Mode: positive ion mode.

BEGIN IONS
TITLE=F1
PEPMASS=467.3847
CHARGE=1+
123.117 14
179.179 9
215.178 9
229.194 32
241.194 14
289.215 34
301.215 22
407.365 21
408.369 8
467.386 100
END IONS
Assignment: The ion is C32H51O2+. Eluted at 823 s.
Fragment ions: 123.117 = C9H15+ | 179.179 = C13H23+ | 215.178 = C16H23+ | 229.194 = C17H25+ | 241.194 = C18H25+ | 289.215 = C19H29O2+ (C13H22 lost) | 301.215 = C20H29O2+ (C12H22 lost) | 407.365 = C30H47+ (C2H4O2 lost) | 467.386 = precursor

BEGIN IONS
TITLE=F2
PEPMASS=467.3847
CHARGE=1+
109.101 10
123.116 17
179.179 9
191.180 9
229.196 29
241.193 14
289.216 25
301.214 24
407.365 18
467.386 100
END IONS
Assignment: The ion is C32H51O2+. Eluted at 825 s.
Fragment ions: 109.101 = C8H13+ | 123.116 = C9H15+ | 179.179 = C13H23+ | 191.180 = C14H23+ | 229.196 = C17H25+ | 241.193 = C18H25+ | 289.216 = C19H29O2+ (C13H22 lost) | 301.214 = C20H29O2+ (C12H22 lost) | 407.365 = C30H47+ (C2H4O2 lost) | 467.386 = precursor

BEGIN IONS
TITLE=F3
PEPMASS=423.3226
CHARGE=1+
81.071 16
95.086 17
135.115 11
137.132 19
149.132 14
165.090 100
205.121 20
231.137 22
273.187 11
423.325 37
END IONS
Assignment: The ion is C29H43O2+. Class: Prenol lipids. Eluted at 859 s.
Fragment ions: 81.071 = C6H9+ | 95.086 = C7H11+ | 135.115 = C10H15+ | 137.132 = C10H17+ | 149.132 = C11H17+ | 165.090 = C10H13O2+ | 205.121 = C13H17O2+ | 231.137 = C15H19O2+ (C14H24 lost) | 273.187 = C18H25O2+ (C11H18 lost)
Chance of each structure: 0.30 Vatiquinone, CC(C)=CCCC(C)=CCCC(C)=CCCC(C)(O)CCC1=C(C)C(=O)C(C)=C(C)C1=O as [M+H-H2O]+ | 0.10 CC(C)=CCCC(C)=CC=CC(C)=CCCC1(C)CCc2c(C)c(O)c(C)c(C)c2O1 as [M+H]+ | 0.60 not listed

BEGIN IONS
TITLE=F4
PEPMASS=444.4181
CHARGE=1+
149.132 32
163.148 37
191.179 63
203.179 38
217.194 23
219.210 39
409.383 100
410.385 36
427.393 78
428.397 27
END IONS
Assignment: The ion is C30H54NO+. Eluted at 971 s.
Fragment ions: 149.132 = C11H17+ | 163.148 = C12H19+ | 191.179 = C14H23+ | 203.179 = C15H23+ | 217.194 = C16H25+ | 219.210 = C16H27+ | 409.383 = C30H49+ (H2O + NH3 lost) | 427.393 = C30H51O+ (NH3 lost)

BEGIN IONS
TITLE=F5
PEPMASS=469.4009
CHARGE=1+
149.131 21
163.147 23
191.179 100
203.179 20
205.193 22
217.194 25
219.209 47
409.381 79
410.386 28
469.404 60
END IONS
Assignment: The ion is C32H53O2+. Class: Prenol lipids. Eluted at 805 s.
Fragment ions: 149.131 = C11H17+ | 163.147 = C12H19+ | 191.179 = C14H23+ | 203.179 = C15H23+ | 205.193 = C15H25+ | 217.194 = C16H25+ | 219.209 = C16H27+ | 409.381 = C30H49+ (C2H4O2 lost) | 469.404 = precursor

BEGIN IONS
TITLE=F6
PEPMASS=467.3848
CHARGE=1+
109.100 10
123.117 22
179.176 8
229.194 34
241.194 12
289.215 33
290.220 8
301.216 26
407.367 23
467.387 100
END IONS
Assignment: The ion is C32H51O2+. Eluted at 822 s.
Fragment ions: 109.100 = C8H13+ | 123.117 = C9H15+ | 229.194 = C17H25+ | 241.194 = C18H25+ | 289.215 = C19H29O2+ (C13H22 lost) | 301.216 = C20H29O2+ (C12H22 lost) | 407.367 = C30H47+ (C2H4O2 lost) | 467.387 = precursor

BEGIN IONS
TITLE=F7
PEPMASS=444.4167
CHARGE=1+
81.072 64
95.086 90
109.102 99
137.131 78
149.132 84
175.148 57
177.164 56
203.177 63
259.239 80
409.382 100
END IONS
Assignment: Ion C30H54NO+, likely [M+NH4]+ of C30H50O; structure open. Eluted at 906 s.
Fragment ions: 95.086 = C7H11+ | 109.102 = C8H13+ | 137.131 = C10H17+ | 149.132 = C11H17+ | 175.148 = C13H19+ | 177.164 = C13H21+ | 203.177 = C15H23+ | 259.239 = C19H31+ (C11H23NO lost) | 409.382 = C30H49+ (H2O + NH3 lost)
Chance of each structure: 0.18 2,3-Oxidosqualene, CC(C)=CCCC(C)=CCCC(C)=CCCC=C(C)CCC=C(C)CCC1OC1(C)C as [M+NH4]+ | 0.04 C=CC(C)(O)CCC=C(C)CCC=C(C)CCC=C(C)CCC=C(C)CCC=C(C)C as [M+NH4]+ | 0.03 12-hydroxysqualene, CC(C)=CCCC(C)=CCCC(C)=CCC(O)C=C(C)CCC=C(C)CCC=C(C)C as [M+NH4]+ | 0.03 CC(C)=CCCC(C)(O)C1CCC2(C)C1CCC1C3(C)CCC(N)C(C)(C)C3CCC12C as [M+H]+ | 0.72 not listed

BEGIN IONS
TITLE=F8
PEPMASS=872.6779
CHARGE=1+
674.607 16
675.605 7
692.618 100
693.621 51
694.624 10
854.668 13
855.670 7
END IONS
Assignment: Lipid HexCer 43:2;O5 (C49H93NO11, [M+H]+); chains and positions are not fixed. Eluted at 895 s.
Fragment ions: 674.607 = C43H80NO4+ (C6H14O7 lost) | 692.618 = C43H82NO5+ (C6H12O6 lost) | 693.621 = C47H81O3+ (C2H13NO8 lost) | 854.668 = C49H92NO10+ (H2O lost)

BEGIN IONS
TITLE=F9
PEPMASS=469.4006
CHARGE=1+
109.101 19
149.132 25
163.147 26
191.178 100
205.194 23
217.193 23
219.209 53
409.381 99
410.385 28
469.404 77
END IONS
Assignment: The ion is C32H53O2+. Class: Prenol lipids. Eluted at 805 s.
Fragment ions: 109.101 = C8H13+ | 149.132 = C11H17+ | 163.147 = C12H19+ | 191.178 = C14H23+ | 205.194 = C15H25+ | 217.193 = C16H25+ | 219.209 = C16H27+ | 409.381 = C30H49+ (C2H4O2 lost) | 469.404 = precursor

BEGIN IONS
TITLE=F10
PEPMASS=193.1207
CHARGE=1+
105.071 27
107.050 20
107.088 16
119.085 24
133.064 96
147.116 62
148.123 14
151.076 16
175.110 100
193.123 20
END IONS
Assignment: The ion is best explained as C12H17O2+. Eluted at 1003 s.
Fragment ions: 105.071 = C8H9+ (C4H8O2 lost) | 107.050 = C7H7O+ (C5H10O lost) | 119.085 = C9H11+ (C3H6O2 lost) | 133.064 = C9H9O+ (C3H8O lost) | 147.116 = C11H15+ (CH2O2 lost) | 151.076 = C9H11O2+ (C3H6 lost) | 175.110 = C12H15O+ (H2O lost) | 193.123 = precursor

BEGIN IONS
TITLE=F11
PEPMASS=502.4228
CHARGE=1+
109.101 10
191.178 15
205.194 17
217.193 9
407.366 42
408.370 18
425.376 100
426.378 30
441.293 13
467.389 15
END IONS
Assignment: Ion C32H56NO3+, likely [M+NH4]+ of C32H52O3; structure open. Eluted at 837 s.
Fragment ions: 109.101 = C8H13+ | 191.178 = C14H23+ | 205.194 = C15H25+ | 217.193 = C16H25+ | 407.366 = C30H47+ (C2H9NO3 lost) | 425.376 = C30H49O+ (C2H7NO2 lost) | 467.389 = C32H51O2+ (H2O + NH3 lost)

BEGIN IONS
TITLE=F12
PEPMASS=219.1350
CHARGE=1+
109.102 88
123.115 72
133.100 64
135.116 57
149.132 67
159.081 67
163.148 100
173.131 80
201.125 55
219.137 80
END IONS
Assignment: The ion is C14H19O2+. Eluted at 923 s.
Fragment ions: 109.102 = C8H13+ (C6H6O2 lost) | 123.115 = C9H15+ (C5H4O2 lost) | 133.100 = C10H13+ (C4H6O2 lost) | 135.116 = C10H15+ (C4H4O2 lost) | 149.132 = C11H17+ (C3H2O2 lost) | 159.081 = C11H11O+ (C3H8O lost) | 163.148 = C12H19+ (C2O2 lost) | 173.131 = C13H17+ (CH2O2 lost) | 201.125 = C14H17O+ (H2O lost) | 219.137 = precursor

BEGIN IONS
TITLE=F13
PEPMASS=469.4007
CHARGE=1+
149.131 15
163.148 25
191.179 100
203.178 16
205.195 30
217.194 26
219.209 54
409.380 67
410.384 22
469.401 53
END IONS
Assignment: The ion is C32H53O2+. Class: Prenol lipids. Eluted at 806 s.
Fragment ions: 149.131 = C11H17+ | 163.148 = C12H19+ | 191.179 = C14H23+ | 203.178 = C15H23+ | 205.195 = C15H25+ | 217.194 = C16H25+ | 219.209 = C16H27+ | 409.380 = C30H49+ (C2H4O2 lost) | 469.401 = precursor

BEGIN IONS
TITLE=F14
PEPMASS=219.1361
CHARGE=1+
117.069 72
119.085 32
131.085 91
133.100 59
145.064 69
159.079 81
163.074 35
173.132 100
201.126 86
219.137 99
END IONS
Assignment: Precursor ion composition C14H19O2+; no structure assigned. Eluted at 1001 s.
Fragment ions: 117.069 = C9H9+ (C5H10O2 lost) | 119.085 = C9H11+ (C5H8O2 lost) | 131.085 = C10H11+ (C4H8O2 lost) | 133.100 = C10H13+ (C4H6O2 lost) | 145.064 = C10H9O+ (C4H10O lost) | 159.079 = C11H11O+ (C3H8O lost) | 163.074 = C10H11O2+ (C4H8 lost) | 173.132 = C13H17+ (CH2O2 lost) | 201.126 = C14H17O+ (H2O lost) | 219.137 = precursor

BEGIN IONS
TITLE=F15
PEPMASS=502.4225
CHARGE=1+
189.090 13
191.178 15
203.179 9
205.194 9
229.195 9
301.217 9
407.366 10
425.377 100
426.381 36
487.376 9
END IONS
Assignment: Ion C32H56NO3+, likely [M+NH4]+ of C32H52O3; structure open. Class: Prenol lipids. Eluted at 924 s.
Fragment ions: 189.090 = C12H13O2+ | 191.178 = C14H23+ | 203.179 = C15H23+ | 205.194 = C15H25+ | 229.195 = C17H25+ | 301.217 = C20H29O2+ | 407.366 = C30H47+ (C2H9NO3 lost) | 425.377 = C30H49O+ (C2H7NO2 lost)

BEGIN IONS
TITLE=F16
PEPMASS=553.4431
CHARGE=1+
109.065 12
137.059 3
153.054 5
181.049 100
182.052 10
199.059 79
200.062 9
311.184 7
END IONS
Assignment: Ion C33H61O6+, likely [M+H]+ of C33H60O6; structure open. Eluted at 1030 s.
Fragment ions: 109.065 = C7H9O+ | 153.054 = C8H9O3+ | 181.049 = C9H9O4+ | 199.059 = C9H11O5+ | 311.184 = C17H27O5+
Chance of each structure for C33H60O6 [M+H]+: 0.13 tris(2-ethylhexyl) cyclohexane-1,2,4-tricarboxylate, CCCCC(CC)COC(=O)C1CCC(C(=O)OCC(CC)CCCC)C(C(=O)OCC(CC)CCCC)C1 | 0.13 tris(2-ethylhexyl) cyclohexane-1,2,3-tricarboxylate, CCCCC(CC)COC(=O)C1CCCC(C(=O)OCC(CC)CCCC)C1C(=O)OCC(CC)CCCC | 0.06 trioctyl cyclohexane-1,3,5-tricarboxylate, CCCCCCCCOC(=O)C1CC(C(=O)OCCCCCCCC)CC(C(=O)OCCCCCCCC)C1 | 0.04 tris(2-ethylhexyl) cyclohexane-1,3,5-tricarboxylate, CCCCC(CC)COC(=O)C1CC(C(=O)OCC(CC)CCCC)CC(C(=O)OCC(CC)CCCC)C1 | 0.03 tris(6-methylheptyl) cyclohexane-1,3,5-tricarboxylate, CC(C)CCCCCOC(=O)C1CC(C(=O)OCCCCCC(C)C)CC(C(=O)OCCCCCC(C)C)C1 | 0.61 not listed

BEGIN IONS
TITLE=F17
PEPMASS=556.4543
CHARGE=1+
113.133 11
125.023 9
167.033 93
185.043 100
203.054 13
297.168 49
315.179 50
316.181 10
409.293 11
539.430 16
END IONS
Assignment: Ion C32H62NO6+, likely [M+NH4]+ of C32H58O6; structure open. Class: Fatty Acyls. Eluted at 1000 s.
Fragment ions: 113.133 = C8H17+ | 125.023 = C6H5O3+ | 167.033 = C8H7O4+ | 185.043 = C8H9O5+ | 203.054 = C8H11O6+ | 297.168 = C16H25O5+ | 315.179 = C16H27O6+ | 539.430 = C32H59O6+ (NH3 lost)

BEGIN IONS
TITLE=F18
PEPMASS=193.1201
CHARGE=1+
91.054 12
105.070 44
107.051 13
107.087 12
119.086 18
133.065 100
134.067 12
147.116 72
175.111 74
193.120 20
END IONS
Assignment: The ion is C12H17O2+. Eluted at 923 s.
Fragment ions: 91.054 = C7H7+ (C5H10O2 lost) | 105.070 = C8H9+ (C4H8O2 lost) | 107.051 = C7H7O+ (C5H10O lost) | 107.087 = C8H11+ (C4H6O2 lost) | 119.086 = C9H11+ (C3H6O2 lost) | 133.065 = C9H9O+ (C3H8O lost) | 147.116 = C11H15+ (CH2O2 lost) | 175.111 = C12H15O+ (H2O lost) | 193.120 = precursor

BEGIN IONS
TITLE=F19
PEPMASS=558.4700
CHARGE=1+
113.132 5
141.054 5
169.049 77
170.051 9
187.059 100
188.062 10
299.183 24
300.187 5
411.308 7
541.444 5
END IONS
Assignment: Ion C32H64NO6+, likely [M+NH4]+ of C32H60O6; structure open. Class: Fatty Acyls. Eluted at 1007 s.
Fragment ions: 113.132 = C8H17+ | 141.054 = C7H9O3+ | 169.049 = C8H9O4+ | 187.059 = C8H11O5+ | 299.183 = C16H27O5+ | 541.444 = C32H61O6+ (NH3 lost)
Chance of each structure for C32H60O6 [M+NH4]+: 0.07 tris(2-ethylhexyl) pentane-1,3,5-tricarboxylate, CCCCC(CC)COC(=O)CCC(CCC(=O)OCC(CC)CCCC)C(=O)OCC(CC)CCCC | 0.03 trioctyl pentane-1,1,1-tricarboxylate, CCCCCCCCOC(=O)C(CCCC)(C(=O)OCCCCCCCC)C(=O)OCCCCCCCC | 0.90 not listed

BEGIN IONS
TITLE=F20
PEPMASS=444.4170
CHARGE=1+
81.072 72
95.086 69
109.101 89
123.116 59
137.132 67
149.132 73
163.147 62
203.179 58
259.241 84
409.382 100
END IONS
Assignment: Ion C30H54NO+, likely [M+NH4]+ of C30H50O; structure open. Eluted at 905 s.
Fragment ions: 95.086 = C7H11+ | 109.101 = C8H13+ | 123.116 = C9H15+ | 137.132 = C10H17+ | 149.132 = C11H17+ | 163.147 = C12H19+ | 203.179 = C15H23+ | 259.241 = C19H31+ (C11H23NO lost) | 409.382 = C30H49+ (H2O + NH3 lost)
Chance of each structure: 0.18 2,3-Oxidosqualene, CC(C)=CCCC(C)=CCCC(C)=CCCC=C(C)CCC=C(C)CCC1OC1(C)C as [M+NH4]+ | 0.04 C=CC(C)(O)CCC=C(C)CCC=C(C)CCC=C(C)CCC=C(C)CCC=C(C)C as [M+NH4]+ | 0.03 12-hydroxysqualene, CC(C)=CCCC(C)=CCCC(C)=CCC(O)C=C(C)CCC=C(C)CCC=C(C)C as [M+NH4]+ | 0.03 CC(C)=CCCC(C)(O)C1CCC2(C)C1CCC1C3(C)CCC(N)C(C)(C)C3CCC12C as [M+H]+ | 0.72 not listed

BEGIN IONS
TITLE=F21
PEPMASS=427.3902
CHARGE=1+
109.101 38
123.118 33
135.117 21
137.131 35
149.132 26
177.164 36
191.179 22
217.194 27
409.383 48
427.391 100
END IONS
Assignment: Ion C30H51O+, likely [M+H]+ of C30H50O; structure open. Class: Prenol lipids. Eluted at 841 s.
Fragment ions: 109.101 = C8H13+ | 123.118 = C9H15+ | 135.117 = C10H15+ | 137.131 = C10H17+ | 149.132 = C11H17+ | 177.164 = C13H21+ | 191.179 = C14H23+ | 217.194 = C16H25+ | 409.383 = C30H49+ (H2O lost) | 427.391 = precursor

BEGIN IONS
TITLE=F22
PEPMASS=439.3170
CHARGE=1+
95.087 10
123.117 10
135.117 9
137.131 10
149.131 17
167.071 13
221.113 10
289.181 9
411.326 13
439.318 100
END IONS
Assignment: The ion is C29H43O3+. Eluted at 867 s.
Fragment ions: 95.087 = C7H11+ | 123.117 = C9H15+ | 135.117 = C10H15+ | 137.131 = C10H17+ | 149.131 = C11H17+ | 167.071 = C9H11O3+ | 289.181 = C18H25O3+ (C11H18 lost) | 411.326 = C28H43O2+ (CO lost) | 439.318 = precursor
Chance of each structure for C29H42O3 [M+H]+: 0.17 CC(C)=CCCC(C)=CCCC(C)=CCCC1(C)CCc2c(C=O)c(O)c(C)c(C)c2O1 | 0.03 CC(C)=CCCC(C)=CCCC(C)=CCCC1(C)CCc2c(C)c(OC=O)cc(C)c2O1 | 0.03 CC(C)=CCCC(C)=CCCC(C)=CCCC1(C)CCc2c(C)c(O)c(C=O)c(C)c2O1 | 0.77 not listed

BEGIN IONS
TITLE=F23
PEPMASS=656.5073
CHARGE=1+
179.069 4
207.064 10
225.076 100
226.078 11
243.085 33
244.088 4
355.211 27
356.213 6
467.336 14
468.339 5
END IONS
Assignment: Ion C37H70NO8+, likely [M+NH4]+ of C37H66O8; structure open. Class: Carboxylic acids and derivatives. Eluted at 1008 s.
Fragment ions: 179.069 = C10H11O3+ | 207.064 = C11H11O4+ | 225.076 = C11H13O5+ | 243.085 = C11H15O6+ | 355.211 = C19H31O6+ | 467.336 = C27H47O6+ (C10H23NO2 lost)

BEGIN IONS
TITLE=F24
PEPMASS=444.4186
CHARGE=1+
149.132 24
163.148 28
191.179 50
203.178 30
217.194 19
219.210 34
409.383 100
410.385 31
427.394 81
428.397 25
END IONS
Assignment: The ion is C30H54NO+. This ion alone may not settle the call. Eluted at 971 s.
Fragment ions: 149.132 = C11H17+ | 163.148 = C12H19+ | 191.179 = C14H23+ | 203.178 = C15H23+ | 217.194 = C16H25+ | 219.210 = C16H27+ | 409.383 = C30H49+ (H2O + NH3 lost) | 427.394 = C30H51O+ (NH3 lost)

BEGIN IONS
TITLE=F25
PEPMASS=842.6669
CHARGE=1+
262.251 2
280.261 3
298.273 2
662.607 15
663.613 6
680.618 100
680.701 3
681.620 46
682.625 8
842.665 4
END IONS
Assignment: The ion is C48H92NO10+. Class: Sphingolipids. Eluted at 1015 s.
Fragment ions: 662.607 = C42H80NO4+ (C6H12O6 lost) | 680.618 = C42H82NO5+ (C6H10O5 lost) | 842.665 = precursor

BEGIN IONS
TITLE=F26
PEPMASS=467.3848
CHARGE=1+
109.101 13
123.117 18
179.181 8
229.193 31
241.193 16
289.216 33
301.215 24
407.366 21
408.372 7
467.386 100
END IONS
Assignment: The ion is C32H51O2+. Eluted at 824 s.
Fragment ions: 109.101 = C8H13+ | 123.117 = C9H15+ | 179.181 = C13H23+ | 229.193 = C17H25+ | 241.193 = C18H25+ | 289.216 = C19H29O2+ (C13H22 lost) | 301.215 = C20H29O2+ (C12H22 lost) | 407.366 = C30H47+ (C2H4O2 lost) | 467.386 = precursor

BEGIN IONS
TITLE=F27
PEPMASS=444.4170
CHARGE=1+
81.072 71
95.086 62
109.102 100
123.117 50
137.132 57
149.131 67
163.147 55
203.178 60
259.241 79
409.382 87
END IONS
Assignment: Ion C30H54NO+, likely [M+NH4]+ of C30H50O; structure open. Eluted at 902 s.
Fragment ions: 95.086 = C7H11+ | 109.102 = C8H13+ | 123.117 = C9H15+ | 137.132 = C10H17+ | 149.131 = C11H17+ | 163.147 = C12H19+ | 203.178 = C15H23+ | 259.241 = C19H31+ (C11H23NO lost) | 409.382 = C30H49+ (H2O + NH3 lost)
Chance of each structure: 0.18 2,3-Oxidosqualene, CC(C)=CCCC(C)=CCCC(C)=CCCC=C(C)CCC=C(C)CCC1OC1(C)C as [M+NH4]+ | 0.04 C=CC(C)(O)CCC=C(C)CCC=C(C)CCC=C(C)CCC=C(C)CCC=C(C)C as [M+NH4]+ | 0.03 12-hydroxysqualene, CC(C)=CCCC(C)=CCCC(C)=CCC(O)C=C(C)CCC=C(C)CCC=C(C)C as [M+NH4]+ | 0.03 CC(C)=CCCC(C)(O)C1CCC2(C)C1CCC1C3(C)CCC(N)C(C)(C)C3CCC12C as [M+H]+ | 0.72 not listed

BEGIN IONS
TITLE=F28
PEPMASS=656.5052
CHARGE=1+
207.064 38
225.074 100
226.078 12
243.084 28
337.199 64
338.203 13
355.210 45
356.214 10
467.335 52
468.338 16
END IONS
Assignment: Ion C37H70NO8+, likely [M+NH4]+ of C37H66O8; structure open. Class: Carboxylic acids and derivatives. Eluted at 1021 s.
Fragment ions: 207.064 = C11H11O4+ | 225.074 = C11H13O5+ | 243.084 = C11H15O6+ | 337.199 = C19H29O5+ | 355.210 = C19H31O6+ | 467.335 = C27H47O6+ (C10H23NO2 lost)

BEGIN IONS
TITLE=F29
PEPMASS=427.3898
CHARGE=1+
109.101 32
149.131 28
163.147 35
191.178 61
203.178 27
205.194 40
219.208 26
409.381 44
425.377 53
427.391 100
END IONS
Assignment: The ion is C30H51O+. Class: Prenol lipids. Eluted at 1002 s.
Fragment ions: 109.101 = C8H13+ | 149.131 = C11H17+ | 163.147 = C12H19+ | 191.178 = C14H23+ | 203.178 = C15H23+ | 205.194 = C15H25+ | 219.208 = C16H27+ | 409.381 = C30H49+ (H2O lost) | 427.391 = precursor

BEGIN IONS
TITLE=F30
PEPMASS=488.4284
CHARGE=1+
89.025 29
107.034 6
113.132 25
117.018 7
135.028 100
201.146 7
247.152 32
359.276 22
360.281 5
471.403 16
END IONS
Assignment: Ion C28H58NO5+, likely [M+NH4]+ of C28H54O5; structure open. Eluted at 1001 s.
Fragment ions: 89.025 = C3H5O3+ | 107.034 = C3H7O4+ | 113.132 = C8H17+ | 117.018 = C4H5O4+ | 135.028 = C4H7O5+ | 201.146 = C11H21O3+ | 247.152 = C12H23O5+ | 359.276 = C20H39O5+ (C8H19N lost) | 471.403 = C28H55O5+ (NH3 lost)

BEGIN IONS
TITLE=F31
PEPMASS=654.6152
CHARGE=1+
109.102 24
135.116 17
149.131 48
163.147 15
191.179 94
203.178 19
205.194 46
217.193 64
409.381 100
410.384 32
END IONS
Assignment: Formula only (level 4): C44H76O2, [M+NH4]+. Eluted at 980 s.
Fragment ions: 109.102 = C8H13+ | 135.116 = C10H15+ | 149.131 = C11H17+ | 163.147 = C12H19+ | 191.179 = C14H23+ | 203.178 = C15H23+ | 205.194 = C15H25+ | 217.193 = C16H25+ | 409.381 = C30H49+

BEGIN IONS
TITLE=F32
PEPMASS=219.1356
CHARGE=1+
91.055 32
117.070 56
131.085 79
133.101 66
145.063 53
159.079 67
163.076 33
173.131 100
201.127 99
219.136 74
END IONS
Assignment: C12H20NaO2+ fits the precursor and fragments; [M+Na]+ of C12H20O2. Structure not assigned. Eluted at 1034 s.
Fragment ions: 91.055 = C7H7+ (C5H13NaO2 lost) | 117.070 = C9H9+ (C3H11NaO2 lost) | 131.085 = C10H11+ (C2H9NaO2 lost) | 133.101 = C10H13+ (C2H7NaO2 lost) | 145.063 = C8H10NaO+ (C4H10O lost) | 159.079 = C9H12NaO+ (C3H8O lost) | 201.127 = C12H18NaO+ (H2O lost) | 219.136 = precursor

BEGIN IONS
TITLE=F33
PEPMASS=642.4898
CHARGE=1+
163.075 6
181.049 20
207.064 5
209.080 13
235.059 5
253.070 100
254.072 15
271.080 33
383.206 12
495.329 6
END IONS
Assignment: Ion C36H68NO8+, likely [M+NH4]+ of C36H64O8; structure open. Eluted at 884 s.
Fragment ions: 163.075 = C10H11O2+ | 181.049 = C9H9O4+ | 207.064 = C11H11O4+ | 209.080 = C11H13O4+ | 235.059 = C12H11O5+ | 253.070 = C12H13O6+ | 271.080 = C12H15O7+

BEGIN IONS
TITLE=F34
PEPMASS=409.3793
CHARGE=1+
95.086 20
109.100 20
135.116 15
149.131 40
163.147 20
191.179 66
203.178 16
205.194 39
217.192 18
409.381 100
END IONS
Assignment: The ion is C30H49+. Eluted at 915 s.
Fragment ions: 95.086 = C7H11+ | 109.100 = C8H13+ | 135.116 = C10H15+ | 149.131 = C11H17+ | 163.147 = C12H19+ | 191.179 = C14H23+ | 203.178 = C15H23+ | 205.194 = C15H25+ | 217.192 = C16H25+ (C14H24 lost) | 409.381 = precursor

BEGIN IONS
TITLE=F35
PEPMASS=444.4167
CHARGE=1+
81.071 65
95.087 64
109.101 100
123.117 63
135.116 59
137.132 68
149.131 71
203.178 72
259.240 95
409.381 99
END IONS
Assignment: Ion C30H54NO+, likely [M+NH4]+ of C30H50O; structure open. Eluted at 904 s.
Fragment ions: 81.071 = C6H9+ | 95.087 = C7H11+ | 109.101 = C8H13+ | 123.117 = C9H15+ | 135.116 = C10H15+ | 137.132 = C10H17+ | 149.131 = C11H17+ | 203.178 = C15H23+ | 259.240 = C19H31+ (C11H23NO lost) | 409.381 = C30H49+ (H2O + NH3 lost)
Chance of each structure: 0.18 2,3-Oxidosqualene, CC(C)=CCCC(C)=CCCC(C)=CCCC=C(C)CCC=C(C)CCC1OC1(C)C as [M+NH4]+ | 0.04 C=CC(C)(O)CCC=C(C)CCC=C(C)CCC=C(C)CCC=C(C)CCC=C(C)C as [M+NH4]+ | 0.03 12-hydroxysqualene, CC(C)=CCCC(C)=CCCC(C)=CCC(O)C=C(C)CCC=C(C)CCC=C(C)C as [M+NH4]+ | 0.03 CC(C)=CCCC(C)(O)C1CCC2(C)C1CCC1C3(C)CCC(N)C(C)(C)C3CCC12C as [M+H]+ | 0.72 not listed

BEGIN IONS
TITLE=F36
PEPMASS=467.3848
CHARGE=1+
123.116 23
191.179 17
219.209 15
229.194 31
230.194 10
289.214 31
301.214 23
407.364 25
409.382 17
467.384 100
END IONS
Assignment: The ion is C32H51O2+. Eluted at 826 s.
Fragment ions: 123.116 = C9H15+ | 191.179 = C14H23+ | 219.209 = C16H27+ | 229.194 = C17H25+ | 289.214 = C19H29O2+ (C13H22 lost) | 301.214 = C20H29O2+ (C12H22 lost) | 407.364 = C30H47+ (C2H4O2 lost) | 409.382 = C30H49+ (C2H2O2 lost) | 467.384 = precursor

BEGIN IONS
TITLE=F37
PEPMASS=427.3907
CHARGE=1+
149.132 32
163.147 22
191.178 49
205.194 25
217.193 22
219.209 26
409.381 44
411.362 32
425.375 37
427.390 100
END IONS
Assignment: The ion is C30H51O+. Class: Prenol lipids. Eluted at 964 s.
Fragment ions: 149.132 = C11H17+ | 163.147 = C12H19+ | 191.178 = C14H23+ | 205.194 = C15H25+ | 217.193 = C16H25+ | 219.209 = C16H27+ | 409.381 = C30H49+ (H2O lost) | 411.362 = C29H47O+ (CH4 lost) | 427.390 = precursor

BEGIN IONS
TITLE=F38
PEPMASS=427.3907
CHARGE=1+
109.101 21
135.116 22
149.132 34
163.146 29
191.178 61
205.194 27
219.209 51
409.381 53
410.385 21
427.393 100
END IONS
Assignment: Ion C30H51O+, likely [M+H]+ of C30H50O; structure open. Class: Prenol lipids. Eluted at 997 s.
Fragment ions: 109.101 = C8H13+ | 135.116 = C10H15+ | 149.132 = C11H17+ | 163.146 = C12H19+ | 191.178 = C14H23+ | 205.194 = C15H25+ | 219.209 = C16H27+ | 409.381 = C30H49+ (H2O lost) | 427.393 = precursor

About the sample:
Species: Euphorbia fiherenensis
Mass spectrometer: Maxis II q-TOF
Preparation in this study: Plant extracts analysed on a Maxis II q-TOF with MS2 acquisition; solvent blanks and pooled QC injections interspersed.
Material: trunk
Data set: Various plant parts
Tags: Euphorbia, LC-MS
